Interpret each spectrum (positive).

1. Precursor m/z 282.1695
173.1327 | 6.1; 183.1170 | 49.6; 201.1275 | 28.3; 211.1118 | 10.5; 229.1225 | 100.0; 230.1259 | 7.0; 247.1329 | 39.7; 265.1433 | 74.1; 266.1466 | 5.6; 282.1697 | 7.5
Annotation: Ion formula C15H24NO4+; adduct and structure open. Likely class: Prenol lipids. (p = 1.00). tR 2.6 min.
Fragment ions: 173.1327: C13H17+ | 183.1170: C14H15+ | 201.1275: C14H17O+ | 211.1118: C15H15O+ | 229.1225: C15H17O2+ | 247.1329: C15H19O3+ | 265.1433: C15H21O4+ | 282.1697: C15H24NO4+ precursor

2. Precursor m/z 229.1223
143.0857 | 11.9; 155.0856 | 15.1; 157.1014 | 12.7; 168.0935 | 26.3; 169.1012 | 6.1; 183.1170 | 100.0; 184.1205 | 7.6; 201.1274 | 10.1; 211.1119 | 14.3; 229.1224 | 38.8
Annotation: Ion formula C15H17O2+; adduct and structure open. (p = 1.00) May be an in-source fragment of scan 1. tR 2.6 min.
Fragment ions: 143.0857: C11H11+ | 155.0856: C12H11+ | 157.1014: C12H13+ | 168.0935: C13H12+• | 169.1012: C13H13+ | 183.1170: C14H15+ | 201.1274: C14H17O+ | 211.1119: C15H15O+ | 229.1224: C15H17O2+ precursor

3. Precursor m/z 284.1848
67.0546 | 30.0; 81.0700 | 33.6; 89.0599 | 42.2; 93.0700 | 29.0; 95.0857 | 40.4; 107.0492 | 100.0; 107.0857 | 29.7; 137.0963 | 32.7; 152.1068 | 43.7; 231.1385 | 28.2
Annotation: Ion formula C15H26NO4+; adduct and structure open. (p = 1.00). tR 2.6 min.
Fragment ions: 67.0546: C5H7+ | 81.0700: C6H9+ | 93.0700: C7H9+ | 95.0857: C7H11+ | 107.0492: C7H7O+ | 107.0857: C8H11+ | 137.0963: C9H13O+ | 152.1068: C9H14NO+ | 231.1385: C15H19O2+

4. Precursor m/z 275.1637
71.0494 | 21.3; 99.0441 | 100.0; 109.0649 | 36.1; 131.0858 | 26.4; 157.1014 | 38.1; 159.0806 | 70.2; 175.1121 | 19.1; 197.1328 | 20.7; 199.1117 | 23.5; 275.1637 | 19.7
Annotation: Ion formula C17H23O3+; adduct and structure open. (p = 0.99). tR 2.6 min.
Fragment ions: 71.0494: C4H7O+ | 99.0441: C5H7O2+ | 109.0649: C7H9O+ | 131.0858: C10H11+ | 157.1014: C12H13+ | 159.0806: C11H11O+ | 175.1121: C12H15O+ | 197.1328: C15H17+ | 199.1117: C14H15O+ | 275.1637: C17H23O3+ precursor
Structure candidates for C17H22O3 [M+H]+, most likely first: 10% CC(=O)C=CC=C(C)C=CC=C(C)C(=O)CCC(C)=O (in silico) | 90% other

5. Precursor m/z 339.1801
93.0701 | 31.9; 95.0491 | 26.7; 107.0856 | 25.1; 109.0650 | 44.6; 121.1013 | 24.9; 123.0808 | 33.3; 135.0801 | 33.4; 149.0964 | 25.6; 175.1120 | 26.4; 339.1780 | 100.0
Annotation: Ion formula C18H27O6+; adduct and structure open. Another ion of the same compound would help confirm this. (p = 0.97). tR 2.7 min.
Fragment ions: 93.0701: C7H9+ | 95.0491: C6H7O+ | 107.0856: C8H11+ | 109.0650: C7H9O+ | 123.0808: C8H11O+ | 135.0801: C9H11O+ | 149.0964: C10H13O+ | 175.1120: C12H15O+ | 339.1780: C18H27O6+ precursor

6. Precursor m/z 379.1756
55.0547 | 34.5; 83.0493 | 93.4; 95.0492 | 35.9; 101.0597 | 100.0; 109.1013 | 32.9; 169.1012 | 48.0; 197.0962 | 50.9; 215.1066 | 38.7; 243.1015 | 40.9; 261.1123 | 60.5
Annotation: C20H27O7+; most likely C20H26O7 as [M+H]+. No structure assigned. (p = 0.95). tR 2.8 min.
Fragment ions: 55.0547: C4H7+ | 83.0493: C5H7O+ | 95.0492: C6H7O+ | 101.0597: C5H9O2+ | 109.1013: C8H13+ | 169.1012: C13H13+ | 197.0962: C14H13O+ | 215.1066: C14H15O2+ | 243.1015: C15H15O3+ | 261.1123: C15H17O4+

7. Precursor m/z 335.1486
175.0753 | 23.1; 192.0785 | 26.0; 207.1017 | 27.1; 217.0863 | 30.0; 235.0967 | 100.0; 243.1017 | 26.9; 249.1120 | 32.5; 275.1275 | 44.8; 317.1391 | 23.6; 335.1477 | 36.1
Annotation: Ion formula C18H23O6+; adduct and structure open. (p = 0.99). tR 2.9 min.
Fragment ions: 175.0753: C11H11O2+ | 192.0785: C11H12O3+• | 207.1017: C12H15O3+ | 217.0863: C13H13O3+ | 235.0967: C13H15O4+ | 243.1017: C15H15O3+ | 249.1120: C14H17O4+ | 275.1275: C16H19O4+ | 317.1391: C18H21O5+ | 335.1477: C18H23O6+ precursor

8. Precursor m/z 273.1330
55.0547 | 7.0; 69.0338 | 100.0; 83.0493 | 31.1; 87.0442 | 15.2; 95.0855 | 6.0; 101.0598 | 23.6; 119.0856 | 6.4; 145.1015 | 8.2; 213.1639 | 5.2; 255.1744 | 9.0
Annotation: Ion formula C13H21O6+; adduct and structure open. (p = 0.99). tR 3.0 min.
Fragment ions: 55.0547: C4H7+ | 69.0338: C4H5O+ | 83.0493: C5H7O+ | 87.0442: C4H7O2+ | 95.0855: C7H11+ | 101.0598: C5H9O2+ | 119.0856: C9H11+ | 145.1015: C11H13+
Structure candidates for C13H20O6 [M+H]+, most likely first: 15% CC1CCC(=O)OC(C)CC(=O)OC(C)CC(=O)O1 (in silico) | 11% CC1CC(=O)OC(CCCC2OC(=O)CC(C)O2)O1 | 5% CCC1CC(=O)OC(C)CC(=O)OC(C)CC(=O)O1 | 4% C=C(C)C(=O)OCC(CO)(CO)COC(=O)C(=C)C | 65% other

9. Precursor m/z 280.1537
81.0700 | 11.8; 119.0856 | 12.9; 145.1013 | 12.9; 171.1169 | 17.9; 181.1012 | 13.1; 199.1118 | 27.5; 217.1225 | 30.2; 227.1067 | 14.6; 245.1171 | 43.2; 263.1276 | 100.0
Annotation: C15H22NO4+; most likely C15H18O4 as [M+NH4]+. No structure assigned. (p = 0.92). tR 3.0 min.
Fragment ions: 81.0700: C6H9+ | 119.0856: C9H11+ | 145.1013: C11H13+ | 171.1169: C13H15+ | 181.1012: C14H13+ | 199.1118: C14H15O+ | 217.1225: C14H17O2+ | 227.1067: C15H15O2+ | 245.1171: C15H17O3+ | 263.1276: C15H19O4+

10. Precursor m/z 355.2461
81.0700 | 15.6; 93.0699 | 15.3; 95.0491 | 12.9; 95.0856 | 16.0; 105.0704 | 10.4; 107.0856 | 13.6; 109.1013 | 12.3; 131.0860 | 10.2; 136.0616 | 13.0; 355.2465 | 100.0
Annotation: C18H36NaO5+; most likely C18H36O5 as [M+Na]+. No structure assigned. Likely class: Fatty Acyls. Another ion of the same compound would help confirm this. (p = 0.92). tR 3.1 min.
Fragment ions: 81.0700: C6H9+ | 93.0699: C7H9+ | 95.0491: C6H7O+ | 95.0856: C7H11+ | 105.0704: C8H9+ | 107.0856: C8H11+ | 109.1013: C8H13+ | 131.0860: C10H11+ | 355.2465: C18H36NaO5+ precursor

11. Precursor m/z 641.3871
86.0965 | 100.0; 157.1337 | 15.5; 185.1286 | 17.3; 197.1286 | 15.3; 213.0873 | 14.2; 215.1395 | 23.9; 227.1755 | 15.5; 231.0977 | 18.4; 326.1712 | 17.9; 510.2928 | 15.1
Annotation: C30H53N6O9+; most likely C30H52N6O9 as [M+H]+. No structure assigned. Likely class: Carboxylic acids and derivatives. (p = 0.97). tR 3.1 min.
Fragment ions: 86.0965: C5H12N+ | 157.1337: C8H17N2O+ | 185.1286: C9H17N2O2+ | 197.1286: C10H17N2O2+ | 215.1395: C10H19N2O3+ | 227.1755: C12H23N2O2+ | 326.1712: C15H24N3O5+ | 510.2928: C24H40N5O7+

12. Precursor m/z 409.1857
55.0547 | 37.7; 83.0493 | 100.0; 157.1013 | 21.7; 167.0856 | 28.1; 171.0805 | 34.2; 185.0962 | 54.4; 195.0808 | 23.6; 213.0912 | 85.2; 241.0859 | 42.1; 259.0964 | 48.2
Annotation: C21H29O8+; most likely C21H28O8 as [M+H]+. No structure assigned. (p = 0.97). tR 3.1 min.
Fragment ions: 55.0547: C4H7+ | 83.0493: C5H7O+ | 157.1013: C12H13+ | 167.0856: C13H11+ | 171.0805: C12H11O+ | 185.0962: C13H13O+ | 195.0808: C14H11O+ | 213.0912: C14H13O2+ | 259.0964: C15H15O4+

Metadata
Source given for the study: environmental samples
Instrument: Q Exactive
Study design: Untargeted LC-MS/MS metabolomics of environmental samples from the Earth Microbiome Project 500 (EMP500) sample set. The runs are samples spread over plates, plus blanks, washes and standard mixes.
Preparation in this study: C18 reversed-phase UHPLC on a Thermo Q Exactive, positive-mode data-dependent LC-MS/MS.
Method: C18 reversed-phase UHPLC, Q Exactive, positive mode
Data set: EMP 500 Metabolomics
Repository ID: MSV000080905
